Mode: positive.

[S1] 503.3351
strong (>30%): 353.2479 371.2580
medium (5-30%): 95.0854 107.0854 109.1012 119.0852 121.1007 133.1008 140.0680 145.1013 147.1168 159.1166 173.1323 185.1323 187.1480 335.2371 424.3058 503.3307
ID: Composition C30H47O6+; not identified further. Confidence 0.99. tR 4.2 min.
Fragment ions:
  95.0854 C7H11+
  107.0854 C8H11+
  109.1012 C8H13+
  119.0852 C9H11+
  121.1007 C9H13+
  133.1008 C10H13+
  145.1013 C11H13+
  147.1168 C11H15+
  159.1166 C12H15+
  173.1323 C13H17+
  185.1323 C14H17+
  187.1480 C14H19+
  353.2479 C24H33O2+ loss of C6H14O4
  371.2580 C24H35O3+ loss of C6H12O3
  503.3307 C30H47O6+ (precursor)

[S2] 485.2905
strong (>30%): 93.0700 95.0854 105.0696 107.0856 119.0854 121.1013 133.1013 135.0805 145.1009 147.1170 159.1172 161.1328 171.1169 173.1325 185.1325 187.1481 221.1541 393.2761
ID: Composition C29H41O6+; not identified further. Confidence 0.98. tR 4.3 min.
Fragment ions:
  93.0700 C7H9+
  95.0854 C7H11+
  105.0696 C8H9+
  107.0856 C8H11+
  119.0854 C9H11+
  121.1013 C9H13+
  133.1013 C10H13+
  135.0805 C9H11O+
  145.1009 C11H13+
  147.1170 C11H15+
  159.1172 C12H15+
  161.1328 C12H17+
  171.1169 C13H15+
  173.1325 C13H17+
  185.1325 C14H17+
  187.1481 C14H19+
  221.1541 C14H21O2+

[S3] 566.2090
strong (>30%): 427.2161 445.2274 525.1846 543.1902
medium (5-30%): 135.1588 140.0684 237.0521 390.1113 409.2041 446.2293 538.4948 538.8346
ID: No confident match or formula. tR 4.2 min.

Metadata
Sample origin: Mus musculus
Acquired on: Q Exactive
Preparation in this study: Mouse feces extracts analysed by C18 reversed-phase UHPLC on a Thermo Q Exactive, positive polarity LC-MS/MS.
This injection: genotype: Fpr1 knockout; medium: normal chow diet; material: feces
Data set: SEED - Fpr1
Tags: Type 2 Diabetes, High Fat Diet, Metabolomics, Fpr1
